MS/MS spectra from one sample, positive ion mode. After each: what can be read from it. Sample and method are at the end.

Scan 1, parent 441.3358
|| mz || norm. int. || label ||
|| 189.1637 || 100 || C14H21+ ||
|| 95.0855 || 88 || C7H11+ ||
|| 109.1012 || 61 || C8H13+ ||
|| 201.1635 || 56 || C15H21+ ||
|| 107.0855 || 54 || C8H11+ ||
|| 121.1012 || 53 ||  ||
|| 187.1480 || 53 || C14H19+ ||
|| 175.1482 || 51 || C13H19+ ||
|| 441.3364 || 50 || C29H45O3+ (precursor) ||
|| 119.0855 || 48 || C9H11+ ||
|| 81.0700 || 46 || C6H9+ ||
|| 147.1168 || 45 ||  ||
|| 177.1637 || 44 || C13H21+ ||
|| 133.1011 || 43 ||  ||
|| 395.3307 || 40 || C28H43O+ loss of CH2O2 ||
|| 203.1794 || 39 || C15H23+ ||
|| 135.1168 || 39 ||  ||
|| 161.1324 || 34 || C12H17+ ||
|| 149.1323 || 33 || C11H17+ ||
|| 163.1481 || 33 || C12H19+ ||
|| 93.0699 || 31 || C7H9+ ||
|| 145.1011 || 30 ||  ||
|| 423.3262 || 28 || C29H43O2+ loss of H2O ||
|| 159.1170 || 28 ||  ||
|| 219.1746 || 27 || C15H23O+ ||
|| 173.1326 || 26 || C13H17+ ||
|| 215.1790 || 24 || C16H23+ ||
|| 105.0699 || 22 || C8H9+ ||
What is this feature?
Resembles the [M+H-H2O]+ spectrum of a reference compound (C=C(C)C1CCC2(C(=O)O)CCC3(C)C(CCC4C5(C)CCC(=O)C(C)(C)C5C(O)CC43C)C12, m/z 453.3363); the precursor differs by -C. Ion formula C29H45O3+. The link is tentative. RT = 6.3 min

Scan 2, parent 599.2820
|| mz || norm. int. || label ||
|| 479.2397 || 100 || C27H36NaO6+ loss of C4H8O4 ||
|| 539.2593 || 48 ||  ||
|| 57.0703 || 35 || C4H9+ ||
|| 157.1007 || 28 || C12H13+ ||
|| 169.1009 || 27 || C13H13+ ||
|| 95.0856 || 25 || C7H11+ ||
|| 159.1177 || 25 ||  ||
|| 437.1920 || 24 ||  ||
|| 119.0854 || 22 || C9H11+ ||
|| 183.0803 || 22 || C13H11O+ ||
|| 207.1164 || 22 || C16H15+ ||
|| 497.2519 || 21 ||  ||
|| 377.1718 || 21 || C22H26NaO4+ ||
|| 121.1012 || 20 ||  ||
|| 143.0855 || 19 || C11H11+ ||
|| 109.1013 || 18 || C8H13+ ||
|| 107.0856 || 18 || C8H11+ ||
|| 81.0700 || 18 || C6H9+ ||
|| 193.1009 || 18 || C15H13+ ||
|| 295.1688 || 17 || C20H23O2+ ||
|| 197.0957 || 17 || C14H13O+ ||
|| 155.0854 || 17 || C12H11+ ||
|| 105.0699 || 17 || C8H9+ ||
|| 195.1167 || 17 || C15H15+ ||
|| 185.0963 || 17 || C13H13O+ ||
|| 79.0544 || 17 || C6H7+ ||
|| 131.0853 || 16 || C10H11+ ||
|| 419.2177 || 16 ||  ||
Annotation?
Likely formula C31H44O10 ([M+Na]+, ion C31H44NaO10+). Likely class: Prenol lipids. Confidence 1.00. RT = 6.4 min

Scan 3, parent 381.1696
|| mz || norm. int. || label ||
|| 381.1691 || 100 || C23H25O5+ (precursor) ||
|| 309.1120 || 58 || C19H17O4+ loss of C4H8O ||
|| 105.0335 || 42 || C7H5O+ ||
|| 231.0651 || 36 || C13H11O4+ loss of C10H14O ||
|| 249.0758 || 24 || C13H13O5+ loss of C10H12 ||
|| 325.1068 || 22 || C19H17O5+ loss of C4H8 ||
|| 363.1590 || 17 || C23H23O4+ loss of H2O ||
|| 201.0544 || 16 || C12H9O3+ loss of C11H16O2 ||
|| 303.1229 || 13 || C17H19O5+ loss of C6H6 ||
|| 285.1122 || 11 || C17H17O4+ loss of C6H8O ||
|| 95.0855 || 8 || C7H11+ ||
|| 135.0803 || 7 || C9H11O+ ||
|| 81.0701 || 6 || C6H9+ ||
|| 109.1011 || 6 || C8H13+ ||
|| 121.1010 || 6 ||  ||
|| 159.1169 || 5 ||  ||
|| 257.1166 || 5 || C16H17O3+ loss of C7H8O2 ||
|| 107.0857 || 5 || C8H11+ ||
|| 133.1012 || 5 ||  ||
|| 245.0798 || 5 || C14H13O4+ loss of C9H12O ||
|| 123.1168 || 4 || C9H15+ ||
|| 247.0590 || 4 ||  ||
|| 119.0854 || 4 || C9H11+ ||
|| 265.0710 || 4 ||  ||
|| 207.0288 || 4 || C10H7O5+ loss of C13H18 ||
|| 145.1011 || 4 ||  ||
|| 213.0547 || 4 || C13H9O3+ loss of C10H16O2 ||
|| 135.1164 || 4 ||  ||
Which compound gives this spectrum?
The ion is C23H25O5+. Confidence 1.00. RT = 6.4 min

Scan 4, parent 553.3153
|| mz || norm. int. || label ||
|| 327.1226 || 100 || C19H19O5+ ||
|| 105.0335 || 72 || C7H5O+ ||
|| 95.0855 || 63 || C7H11+ ||
|| 81.0700 || 52 || C6H9+ ||
|| 137.1324 || 40 || C10H17+ ||
|| 381.1694 || 27 || C23H25O5+ loss of C10H20O2 ||
|| 535.3049 || 21 || C33H43O6+ loss of H2O ||
|| 399.1796 || 18 || C23H27O6+ loss of C10H18O ||
|| 309.1120 || 17 || C19H17O4+ ||
|| 57.0703 || 14 || C4H9+ ||
|| 255.0652 || 12 || C15H11O4+ ||
|| 69.0702 || 11 || C5H9+ ||
|| 109.1012 || 9 || C8H13+ ||
|| 277.1430 || 8 || C16H21O4+ ||
|| 363.1593 || 7 || C23H23O4+ loss of C10H22O3 ||
|| 67.0546 || 7 || C5H7+ ||
|| 86.0966 || 6 ||  ||
|| 517.2942 || 6 || C33H41O5+ loss of 2 H2O ||
|| 231.0646 || 5 || C13H11O4+ ||
|| 249.0752 || 5 || C13H13O5+ ||
|| 205.0864 || 5 || C12H13O3+ ||
|| 289.1426 || 5 || C17H21O4+ ||
|| 217.0860 || 4 ||  ||
|| 72.0811 || 3 ||  ||
|| 321.1114 || 3 ||  ||
|| 223.0970 || 3 ||  ||
|| 195.0289 || 3 ||  ||
|| 235.0960 || 3 ||  ||
What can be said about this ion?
The ion is C33H45O7+. Confidence 0.92. RT = 6.4 min

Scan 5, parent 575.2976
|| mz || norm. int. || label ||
|| 575.2975 || 100 || C33H44NaO7+ (precursor) ||
|| 349.1047 || 28 || C19H18NaO5+ ||
|| 503.2405 || 25 || C29H36NaO6+ loss of C4H8O ||
|| 439.1732 || 23 || C23H28NaO7+ loss of C10H16 ||
|| 350.1123 || 9 || C19H19NaO5+• ||
|| 367.1155 || 9 || C19H20NaO6+ ||
|| 277.0475 || 5 || C15H10NaO4+ ||
|| 379.1135 || 5 ||  ||
|| 557.2862 || 5 || C33H42NaO6+ loss of H2O ||
|| 403.1508 || 5 || C23H24NaO5+ loss of C10H20O2 ||
|| 485.2273 || 5 ||  ||
|| 331.0940 || 4 || C19H16NaO4+ ||
|| 421.1624 || 4 || C23H26NaO6+ loss of C10H18O ||
|| 109.1012 || 3 || C8H13+ ||
|| 278.0549 || 2 ||  ||
|| 81.0701 || 2 || C6H9+ ||
|| 95.0854 || 2 || C7H11+ ||
|| 472.2182 || 2 ||  ||
|| 279.0622 || 2 || C15H12NaO4+ ||
|| 377.2361 || 2 ||  ||
|| 361.1039 || 2 || C20H18NaO5+ ||
|| 245.0788 || 2 || C12H14NaO4+ ||
|| 413.1757 || 2 ||  ||
|| 345.1114 || 1 ||  ||
|| 332.0982 || 1 ||  ||
|| 382.1053 || 1 ||  ||
|| 373.4622 || 1 ||  ||
|| 161.1327 || 1 || C12H17+ ||
Best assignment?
Likely formula C33H44O7 ([M+Na]+, ion C33H44NaO7+). Confidence 0.98. RT = 6.4 min

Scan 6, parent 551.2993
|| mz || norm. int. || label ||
|| 327.1226 || 100 || C19H19O5+ ||
|| 107.0855 || 54 || C8H11+ ||
|| 135.1167 || 45 ||  ||
|| 105.0335 || 37 || C7H5O+ ||
|| 255.0652 || 35 || C15H11O4+ ||
|| 93.0699 || 23 || C7H9+ ||
|| 123.1167 || 18 || C9H15+ ||
|| 449.2324 || 16 || C28H33O5+ loss of C5H10O2 ||
|| 383.1856 || 13 || C23H27O5+ loss of C10H16O2 ||
|| 195.0284 || 11 || C9H7O5+ ||
|| 217.0862 || 10 || C13H13O3+ ||
|| 309.1122 || 10 || C19H17O4+ ||
|| 95.0854 || 8 || C7H11+ ||
|| 69.0702 || 8 || C5H9+ ||
|| 81.0699 || 8 || C6H9+ ||
|| 381.1694 || 6 || C23H25O5+ loss of C10H18O2 ||
|| 105.0698 || 5 || C8H9+ ||
|| 91.0543 || 5 || C7H7+ ||
|| 249.0755 || 5 || C13H13O5+ ||
|| 273.1480 || 5 || C17H21O3+ ||
|| 119.0855 || 4 ||  ||
|| 231.0651 || 4 ||  ||
|| 267.0652 || 3 ||  ||
|| 109.1012 || 3 ||  ||
|| 137.1323 || 3 ||  ||
|| 95.0492 || 3 ||  ||
|| 391.2104 || 3 ||  ||
|| 235.0969 || 3 ||  ||
What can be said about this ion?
The ion is C33H43O7+. Confidence 0.93. RT = 6.5 min

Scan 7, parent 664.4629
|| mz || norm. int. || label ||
|| 89.0598 || 100 || C4H9O2+ ||
|| 133.0857 || 69 ||  ||
|| 57.0704 || 44 || C4H9+ ||
|| 277.2164 || 42 || C18H29O2+ ||
|| 233.1905 || 26 || C16H25O+ ||
|| 121.0645 || 21 || C8H9O+ ||
|| 165.0909 || 19 || C10H13O2+ ||
|| 204.1016 || 18 || C12H14NO2+ ||
|| 177.1122 || 17 || C8H17O4+ ||
|| 147.0804 || 17 || C10H11O+ ||
|| 87.0441 || 16 || C4H7O2+ ||
|| 131.0700 || 15 || C6H11O3+ ||
|| 147.0438 || 14 || C9H7O2+ ||
|| 518.1992 || 13 ||  ||
|| 135.0805 || 8 || C9H11O+ ||
|| 321.2435 || 8 ||  ||
|| 149.0958 || 8 || C10H13O+ ||
|| 184.0734 || 7 ||  ||
|| 191.1056 || 6 ||  ||
|| 406.9836 || 5 ||  ||
|| 121.1011 || 5 ||  ||
|| 93.0696 || 5 || C7H9+ ||
|| 149.1325 || 5 || C11H17+ ||
|| 153.1807 || 5 ||  ||
|| 163.1108 || 5 || C11H15O+ ||
|| 81.0512 || 4 ||  ||
Identity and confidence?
Likely formula C34H62O11 ([M+NH4]+, ion C34H66NO11+). Confidence 0.96. RT = 6.5 min.
Ranked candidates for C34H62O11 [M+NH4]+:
  Oxtoxynol-10, CC(C)(C)CC(C)(C)c1ccc(OCCOCCOCCOCCOCCOCCOCCOCCOCCOCCO)cc1: 0.48
  CCCCCCCCc1ccc(OCCOCCOCCOCCOCCOCCOCCOCCOCCOCCO)cc1: 0.10
  none of these: 0.42

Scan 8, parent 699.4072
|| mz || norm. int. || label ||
|| 579.3654 || 100 || C34H52NaO6+ loss of C4H8O4 ||
|| 267.1949 || 28 || C16H27O3+ ||
|| 353.1721 || 21 || C20H26NaO4+ ||
|| 243.1379 || 20 || C16H19O2+ ||
|| 95.0856 || 14 || C7H11+ ||
|| 335.1623 || 13 || C20H24NaO3+ ||
|| 107.0855 || 12 || C8H11+ ||
|| 639.3868 || 12 || C36H56NaO8+ loss of C2H4O2 ||
|| 145.1012 || 11 ||  ||
|| 183.1166 || 11 || C14H15+ ||
|| 143.0855 || 11 || C11H11+ ||
|| 81.0701 || 11 || C6H9+ ||
|| 187.1117 || 10 || C13H15O+ ||
|| 159.1170 || 10 ||  ||
|| 93.0699 || 9 || C7H9+ ||
|| 119.0856 || 9 || C9H11+ ||
|| 157.1012 || 9 || C12H13+ ||
|| 225.1279 || 9 || C16H17O+ ||
|| 169.1010 || 9 || C13H13+ ||
|| 197.1328 || 8 || C15H17+ ||
|| 159.0810 || 8 || C11H11O+ ||
|| 207.1174 || 8 || C16H15+ ||
|| 295.1679 || 8 ||  ||
|| 173.0961 || 7 || C12H13O+ ||
|| 155.0855 || 7 || C12H11+ ||
|| 183.0802 || 7 || C13H11O+ ||
|| 107.0490 || 7 || C7H7O+ ||
|| 171.0805 || 7 || C12H11O+ ||
Identity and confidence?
Likely formula C38H60O10 ([M+Na]+, ion C38H60NaO10+). Confidence 0.98. RT = 6.6 min

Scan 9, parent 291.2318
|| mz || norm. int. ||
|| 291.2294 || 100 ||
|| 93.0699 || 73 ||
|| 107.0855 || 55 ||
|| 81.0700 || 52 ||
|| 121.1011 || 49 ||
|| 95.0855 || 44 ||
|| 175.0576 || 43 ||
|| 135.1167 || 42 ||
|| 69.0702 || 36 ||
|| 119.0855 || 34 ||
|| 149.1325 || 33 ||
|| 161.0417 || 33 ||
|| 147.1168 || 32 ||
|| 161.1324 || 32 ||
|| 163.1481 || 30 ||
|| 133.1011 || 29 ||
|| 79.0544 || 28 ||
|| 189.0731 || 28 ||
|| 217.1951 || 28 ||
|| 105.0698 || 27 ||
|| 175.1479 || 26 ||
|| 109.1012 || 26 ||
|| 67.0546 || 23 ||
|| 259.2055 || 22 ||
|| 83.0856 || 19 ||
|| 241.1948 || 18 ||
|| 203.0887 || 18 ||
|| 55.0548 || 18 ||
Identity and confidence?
Unassigned. RT = 6.6 min

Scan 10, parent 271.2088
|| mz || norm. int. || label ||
|| 271.2087 || 100 || C16H31OS+ (precursor) ||
|| 95.0855 || 17 || C7H11+ loss of C9H20OS ||
|| 109.1012 || 16 || C8H13+ loss of C8H18OS ||
|| 81.0700 || 12 || C6H9+ loss of C10H22OS ||
|| 69.0702 || 12 || C5H9+ ||
|| 83.0856 || 10 || C6H11+ loss of C10H20OS ||
|| 123.1168 || 9 || C9H15+ loss of C7H16OS ||
|| 77.0057 || 8 || C2H5OS+ loss of C14H26 ||
|| 97.1012 || 7 || C7H13+ loss of C9H18OS ||
|| 111.1168 || 6 || C8H15+ loss of C8H16OS ||
|| 137.1324 || 5 || C10H17+ loss of C6H14OS ||
|| 221.2266 || 5 || C16H29+ loss of H2OS ||
|| 67.0546 || 4 || C5H7+ ||
|| 62.9903 || 4 || CH3OS+ ||
|| 151.1480 || 4 || C11H19+ loss of C5H12OS ||
|| 55.0547 || 4 || C4H7+ ||
|| 91.0213 || 3 || C3H7OS+ loss of C13H24 ||
|| 57.0703 || 3 || C4H9+ ||
|| 253.1961 || 3 ||  ||
|| 147.0833 || 3 || C7H15OS+ loss of C9H16 ||
|| 133.0683 || 3 || C6H13OS+ loss of C10H18 ||
|| 107.0854 || 3 || C8H11+ loss of C8H20OS ||
|| 121.1011 || 3 ||  ||
|| 165.1639 || 3 || C12H21+ loss of C4H10OS ||
|| 119.0525 || 3 || C5H11OS+ loss of C11H20 ||
|| 105.0371 || 2 || C4H9OS+ loss of C12H22 ||
|| 159.1170 || 2 ||  ||
|| 125.1322 || 2 || C9H17+ loss of C7H14OS ||
Which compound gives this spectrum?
Likely formula C16H30OS ([M+H]+, ion C16H31OS+). Confidence 0.84. RT = 6.6 min

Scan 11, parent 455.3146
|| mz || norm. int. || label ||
|| 233.1536 || 100 || C15H21O2+ ||
|| 189.1637 || 94 || C14H21+ ||
|| 95.0855 || 88 || C7H11+ ||
|| 109.1012 || 83 || C8H13+ ||
|| 121.1011 || 72 ||  ||
|| 107.0855 || 72 || C8H11+ ||
|| 201.1636 || 63 || C15H21+ ||
|| 203.1793 || 55 || C15H23+ ||
|| 119.0855 || 51 || C9H11+ ||
|| 409.3477 || 50 ||  ||
|| 177.1636 || 49 ||  ||
|| 81.0701 || 46 || C6H9+ ||
|| 135.1167 || 46 ||  ||
|| 343.1190 || 45 ||  ||
|| 133.1011 || 44 ||  ||
|| 187.1480 || 43 || C14H19+ ||
|| 147.1168 || 39 ||  ||
|| 161.1324 || 39 || C12H17+ ||
|| 149.1324 || 38 || C11H17+ ||
|| 175.1480 || 36 || C13H19+ ||
|| 437.3454 || 36 ||  ||
|| 163.1479 || 36 || C12H19+ ||
|| 69.0702 || 35 || C5H9+ ||
|| 191.1793 || 35 || C14H23+ ||
|| 159.1166 || 32 ||  ||
|| 93.0698 || 31 || C7H9+ ||
|| 215.1793 || 30 ||  ||
|| 145.1010 || 30 ||  ||
What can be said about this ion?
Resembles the [M+H-H2O]+ spectrum of 3-O-acetyl-11-hydroxy-beta-boswellic acid (CC(=O)OC1CCC2(C)C(CCC3(C)C2C(O)C=C2C4C(C)C(C)CCC4(C)CCC23C)C1(C)C(=O)O, m/z 497.3625); the precursor differs by -C3H6. That gives C29H43O4+. The formula is firmer than the structure. RT = 6.6 min

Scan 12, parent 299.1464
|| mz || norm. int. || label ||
|| 299.1462 || 100 || C19H23OS+ (precursor) ||
|| 282.1436 || 92 || C19H22S+• ||
|| 239.0888 || 32 || C16H15S+ loss of C3H8O ||
|| 253.1044 || 19 || C17H17S+ loss of C2H6O ||
|| 95.0855 || 17 || C7H11+ ||
|| 109.1012 || 15 || C8H13+ loss of C11H10OS ||
|| 225.0731 || 13 || C15H13S+ loss of C4H10O ||
|| 123.1166 || 11 || C9H15+ loss of C10H8OS ||
|| 81.0709 || 9 ||  ||
|| 121.1011 || 9 ||  ||
|| 161.1324 || 9 || C12H17+ loss of C7H6OS ||
|| 107.0855 || 8 || C8H11+ loss of C11H12OS ||
|| 135.1167 || 8 ||  ||
|| 149.1325 || 7 || C11H17+ loss of C8H6OS ||
|| 147.1168 || 7 ||  ||
|| 226.0813 || 7 ||  ||
|| 189.1636 || 7 ||  ||
|| 163.1482 || 7 || C12H19+ loss of C7H4OS ||
|| 203.1794 || 6 ||  ||
|| 267.1202 || 6 || C18H19S+ loss of CH4O ||
|| 69.0710 || 6 ||  ||
|| 137.1323 || 6 || C10H17+ loss of C9H6OS ||
|| 177.1638 || 6 ||  ||
|| 281.1903 || 5 ||  ||
|| 133.1010 || 5 ||  ||
|| 191.1793 || 4 ||  ||
|| 119.0856 || 4 || C9H11+ loss of C10H12OS ||
|| 93.0708 || 4 || C7H9+ ||
Which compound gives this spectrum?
The ion is C19H23OS+. Confidence 0.92. RT = 6.7 min

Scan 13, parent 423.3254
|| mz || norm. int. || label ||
|| 95.0856 || 100 || C7H11+ ||
|| 423.3250 || 90 || C29H43O2+ (precursor) ||
|| 109.1012 || 89 || C8H13+ ||
|| 107.0855 || 79 || C8H11+ ||
|| 121.1011 || 74 ||  ||
|| 81.0701 || 62 || C6H9+ ||
|| 135.1167 || 62 ||  ||
|| 119.0855 || 57 || C9H11+ ||
|| 133.1010 || 54 ||  ||
|| 189.1638 || 49 || C14H21+ ||
|| 187.1482 || 48 || C14H19+ ||
|| 147.1168 || 48 ||  ||
|| 159.1169 || 47 ||  ||
|| 123.1168 || 45 || C9H15+ ||
|| 161.1324 || 44 || C12H17+ ||
|| 201.1636 || 43 || C15H21+ ||
|| 175.1480 || 42 || C13H19+ ||
|| 173.1324 || 40 || C13H17+ ||
|| 149.1325 || 40 || C11H17+ ||
|| 69.0702 || 38 || C5H9+ ||
|| 145.1011 || 37 ||  ||
|| 93.0700 || 37 || C7H9+ ||
|| 177.1636 || 31 ||  ||
|| 405.3101 || 31 ||  ||
|| 163.1480 || 31 ||  ||
|| 215.1793 || 30 ||  ||
|| 105.0699 || 30 || C8H9+ ||
|| 191.1793 || 28 || C14H23+ ||
Which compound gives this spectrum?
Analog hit: Trametenolic acid | CC(C)=CCCC(C(=O)O)C1CCC2(C)C3=C(CCC12C)C1(C)CCC(O)C(C)(C)C1CC3 | [M+H-H2O]+ | delta -16.0313 | -CH4. That gives C29H43O2+. Treat the relationship as a lead only. RT = 6.8 min

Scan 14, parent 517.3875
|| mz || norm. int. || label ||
|| 517.3890 || 100 || C32H53O5+ (precursor) ||
|| 105.0334 || 15 ||  ||
|| 95.0855 || 15 || C7H11+ ||
|| 81.0701 || 12 || C6H9+ ||
|| 107.0855 || 10 || C8H11+ ||
|| 109.1011 || 9 || C8H13+ ||
|| 121.1011 || 8 ||  ||
|| 69.0702 || 7 || C5H9+ ||
|| 121.0647 || 7 || C8H9O+ ||
|| 119.0854 || 7 || C9H11+ ||
|| 381.1694 || 6 ||  ||
|| 135.1168 || 6 ||  ||
|| 147.1171 || 6 ||  ||
|| 243.1740 || 5 || C17H23O+ ||
|| 161.1325 || 5 || C12H17+ ||
|| 93.0699 || 5 || C7H9+ ||
|| 123.1168 || 5 || C9H15+ ||
|| 149.1324 || 5 || C11H17+ ||
|| 159.1167 || 5 ||  ||
|| 149.0960 || 5 || C10H13O+ ||
|| 135.0803 || 5 || C9H11O+ ||
|| 133.1012 || 5 ||  ||
|| 309.1109 || 5 ||  ||
|| 335.2572 || 4 ||  ||
|| 137.1323 || 4 ||  ||
|| 161.0960 || 4 || C11H13O+ ||
|| 145.1010 || 4 ||  ||
|| 499.3824 || 4 ||  ||
Best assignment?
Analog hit: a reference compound | CC(C(O)C=CC(C)(C)O)C1CCC2(C)C3C(=O)C=C4C(CCC(O)C4(C)C)C3(C)CCC12C | [M+H]+ | delta +44.0262 | +C2H4O. Likely C32H52O5, observed as [M+H]+. The link is tentative. RT = 6.8 min

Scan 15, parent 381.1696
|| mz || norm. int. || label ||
|| 325.1069 || 100 || C19H17O5+ loss of C4H8 ||
|| 105.0335 || 45 || C7H5O+ ||
|| 265.0705 || 19 ||  ||
|| 247.0600 || 19 || C13H11O5+ loss of C10H14 ||
|| 283.0964 || 13 || C17H15O4+ loss of C6H10O ||
|| 363.1584 || 12 || C23H23O4+ loss of H2O ||
|| 95.0855 || 10 || C7H11+ ||
|| 205.0496 || 9 || C11H9O4+ loss of C12H16O ||
|| 69.0702 || 8 || C5H9+ ||
|| 229.0495 || 7 || C13H9O4+ loss of C10H16O ||
|| 81.0700 || 7 || C6H9+ ||
|| 109.1011 || 7 || C8H13+ ||
|| 307.0965 || 6 || C19H15O4+ loss of C4H10O ||
|| 107.0856 || 6 || C8H11+ ||
|| 161.1323 || 6 || C12H17+ ||
|| 133.1012 || 6 ||  ||
|| 121.1012 || 6 ||  ||
|| 223.0596 || 6 || C11H11O5+ loss of C12H14 ||
|| 119.0856 || 6 || C9H11+ ||
|| 159.1171 || 6 ||  ||
|| 147.1165 || 6 ||  ||
|| 135.1168 || 5 ||  ||
|| 69.0338 || 5 || C4H5O+ ||
|| 83.0857 || 5 || C6H11+ ||
|| 105.0697 || 5 || C8H9+ ||
|| 189.1634 || 5 ||  ||
|| 321.2392 || 5 ||  ||
|| 173.1324 || 4 || C13H17+ ||
Identity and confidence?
The ion is C23H25O5+. Confidence 0.97. RT = 6.8 min

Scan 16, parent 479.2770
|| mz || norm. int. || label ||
|| 479.2742 || 100 || C28H40NaO5+ (precursor) ||
|| 299.0888 || 19 || C15H16NaO5+ loss of C13H24 ||
|| 287.0890 || 10 || C14H16NaO5+ loss of C14H24 ||
|| 355.0812 || 6 ||  ||
|| 423.2137 || 6 || C24H32NaO5+ loss of C4H8 ||
|| 81.0701 || 4 || C6H9+ ||
|| 95.0854 || 4 || C7H11+ ||
|| 342.1436 || 3 || C18H23NaO5+• ||
|| 274.0810 || 3 || C13H15NaO5+• ||
|| 411.2148 || 3 || C23H32NaO5+ loss of C5H8 ||
|| 109.1012 || 3 || C8H13+ ||
|| 69.0702 || 3 || C5H9+ ||
|| 121.1012 || 3 ||  ||
|| 107.0853 || 2 || C8H11+ ||
|| 105.0331 || 2 || C7H5O+ ||
|| 341.1332 || 2 ||  ||
|| 93.0697 || 2 || C7H9+ ||
|| 419.3287 || 2 ||  ||
|| 83.0854 || 2 || C6H11+ ||
|| 135.1166 || 2 ||  ||
|| 133.1003 || 2 ||  ||
|| 159.1165 || 2 ||  ||
|| 119.0852 || 1 || C9H11+ ||
|| 269.0776 || 1 || C14H14NaO4+ ||
|| 343.1507 || 1 || C18H24NaO5+ loss of C10H16 ||
|| 145.1003 || 1 ||  ||
|| 161.1318 || 1 || C12H17+ ||
|| 123.1165 || 1 || C9H15+ ||
Identity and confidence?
The ion is C28H40NaO5+. Another ion of the same compound would help confirm this. Confidence 0.97. RT = 6.8 min

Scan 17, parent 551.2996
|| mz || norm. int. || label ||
|| 105.0335 || 100 || C7H5O+ ||
|| 81.0700 || 49 || C6H9+ ||
|| 95.0855 || 48 || C7H11+ ||
|| 325.1069 || 42 || C19H17O5+ ||
|| 137.1324 || 25 || C10H17+ ||
|| 379.1539 || 23 || C23H23O5+ loss of C10H20O2 ||
|| 397.1642 || 18 || C23H25O6+ loss of C10H18O ||
|| 69.0702 || 18 || C5H9+ ||
|| 57.0703 || 9 || C4H9+ ||
|| 67.0546 || 7 || C5H7+ ||
|| 109.1011 || 7 || C8H13+ ||
|| 309.1116 || 6 || C19H17O4+ ||
|| 93.0701 || 5 || C7H9+ ||
|| 321.1115 || 5 || C20H17O4+ ||
|| 107.0854 || 5 || C8H11+ ||
|| 247.0609 || 4 || C13H11O5+ ||
|| 135.1163 || 4 ||  ||
|| 297.1113 || 4 ||  ||
|| 351.1576 || 4 ||  ||
|| 79.0543 || 4 ||  ||
|| 95.0489 || 4 ||  ||
|| 267.0653 || 3 ||  ||
|| 265.0713 || 3 ||  ||
|| 361.1432 || 3 ||  ||
|| 339.1227 || 3 ||  ||
|| 369.1692 || 2 ||  ||
|| 123.1169 || 2 ||  ||
|| 119.0852 || 2 ||  ||
Which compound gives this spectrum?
Likely formula C33H42O7 ([M+H]+, ion C33H43O7+). Confidence 0.94. RT = 6.9 min

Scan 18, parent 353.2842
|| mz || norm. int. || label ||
|| 353.2845 || 100 || C25H37O+ (precursor) ||
|| 95.0855 || 71 || C7H11+ ||
|| 81.0700 || 57 || C6H9+ ||
|| 109.1011 || 54 || C8H13+ ||
|| 123.1168 || 48 || C9H15+ ||
|| 161.0960 || 44 || C11H13O+ loss of C14H24 ||
|| 133.1011 || 39 ||  ||
|| 121.1011 || 35 ||  ||
|| 107.0855 || 35 || C8H11+ ||
|| 149.1325 || 32 || C11H17+ ||
|| 189.1273 || 31 || C13H17O+ loss of C12H20 ||
|| 175.1117 || 30 || C12H15O+ loss of C13H22 ||
|| 135.0804 || 29 || C9H11O+ ||
|| 159.1168 || 28 ||  ||
|| 135.1166 || 28 ||  ||
|| 93.0699 || 25 || C7H9+ ||
|| 163.1481 || 25 || C12H19+ loss of C13H18O ||
|| 215.1432 || 24 || C15H19O+ loss of C10H18 ||
|| 69.0702 || 23 || C5H9+ ||
|| 119.0855 || 22 || C9H11+ ||
|| 173.1324 || 20 || C13H17+ loss of C12H20O ||
|| 147.1167 || 19 ||  ||
|| 145.1011 || 19 ||  ||
|| 161.1324 || 19 || C12H17+ loss of C13H20O ||
|| 335.2732 || 19 || C25H35+ loss of H2O ||
|| 229.1588 || 18 || C16H21O+ loss of C9H16 ||
|| 149.0961 || 17 || C10H13O+ ||
|| 67.0546 || 17 || C5H7+ ||
What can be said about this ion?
The ion is C25H37O+. Confidence 0.92. RT = 7.0 min

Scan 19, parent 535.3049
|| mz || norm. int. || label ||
|| 255.0651 || 100 || C15H11O4+ ||
|| 105.0335 || 97 || C7H5O+ ||
|| 311.1276 || 71 || C19H19O4+ ||
|| 81.0701 || 48 || C6H9+ ||
|| 123.1168 || 44 || C9H15+ ||
|| 195.0287 || 37 || C9H7O5+ ||
|| 309.1121 || 36 || C19H17O4+ ||
|| 95.0856 || 34 || C7H11+ ||
|| 151.1117 || 25 || C10H15O+ ||
|| 69.0702 || 24 || C5H9+ ||
|| 377.1743 || 24 || C24H25O4+ loss of C9H18O2 ||
|| 433.2372 || 19 || C28H33O4+ loss of C5H10O2 ||
|| 381.1696 || 18 || C23H25O5+ loss of C10H18O ||
|| 411.1800 || 17 || C24H27O6+ loss of C9H16 ||
|| 327.1226 || 17 || C19H19O5+ ||
|| 243.0652 || 12 || C14H11O4+ ||
|| 137.1324 || 11 || C10H17+ ||
|| 219.1019 || 11 || C13H15O3+ ||
|| 267.0648 || 9 || C16H11O4+ ||
|| 517.2930 || 8 ||  ||
|| 313.1084 || 8 ||  ||
|| 367.1895 || 7 || C23H27O4+ loss of C10H16O2 ||
|| 67.0546 || 7 || C5H7+ ||
|| 169.1217 || 7 || C10H17O2+ ||
|| 133.1009 || 7 ||  ||
|| 231.0646 || 7 || C13H11O4+ ||
|| 57.0704 || 6 || C4H9+ ||
|| 109.1011 || 6 || C8H13+ ||
Identity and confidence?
Tentative composition C33H43O6+. Confidence 0.80. RT = 7.0 min

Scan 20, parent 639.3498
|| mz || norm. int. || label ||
|| 519.3079 || 100 || C31H44NaO5+ loss of C4H8O4 ||
|| 353.1712 || 27 || C20H26NaO4+ ||
|| 335.1617 || 21 || C20H24NaO3+ ||
|| 107.0855 || 17 || C8H11+ ||
|| 579.3300 || 17 || C33H48NaO7+ loss of C2H4O2 ||
|| 243.1377 || 16 || C16H19O2+ ||
|| 145.1011 || 16 ||  ||
|| 159.1171 || 15 ||  ||
|| 537.3187 || 15 || C31H46NaO6+ loss of C4H6O3 ||
|| 157.1015 || 14 || C12H13+ ||
|| 197.1326 || 12 || C15H17+ ||
|| 93.0698 || 12 || C7H9+ ||
|| 119.0856 || 11 || C9H11+ ||
|| 81.0701 || 11 || C6H9+ ||
|| 143.0857 || 11 || C11H11+ ||
|| 187.1116 || 10 || C13H15O+ ||
|| 197.0965 || 10 || C14H13O+ ||
|| 105.0701 || 10 || C8H9+ ||
|| 339.2192 || 10 ||  ||
|| 173.0957 || 10 || C12H13O+ ||
|| 295.1686 || 10 || C20H23O2+ ||
|| 95.0856 || 9 || C7H11+ ||
|| 159.0802 || 9 || C11H11O+ ||
|| 183.1166 || 9 || C14H15+ ||
|| 225.1278 || 9 || C16H17O+ ||
|| 267.1740 || 9 || C19H23O+ ||
|| 131.0855 || 8 || C10H11+ ||
|| 169.1008 || 8 || C13H13+ ||
Identity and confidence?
Likely formula C35H52O9 ([M+Na]+, ion C35H52NaO9+). Likely class: Prenol lipids. Confidence 0.99. RT = 7.0 min

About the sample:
Source given for the study: environmental samples
Mass spectrometer: Q Exactive
Preparation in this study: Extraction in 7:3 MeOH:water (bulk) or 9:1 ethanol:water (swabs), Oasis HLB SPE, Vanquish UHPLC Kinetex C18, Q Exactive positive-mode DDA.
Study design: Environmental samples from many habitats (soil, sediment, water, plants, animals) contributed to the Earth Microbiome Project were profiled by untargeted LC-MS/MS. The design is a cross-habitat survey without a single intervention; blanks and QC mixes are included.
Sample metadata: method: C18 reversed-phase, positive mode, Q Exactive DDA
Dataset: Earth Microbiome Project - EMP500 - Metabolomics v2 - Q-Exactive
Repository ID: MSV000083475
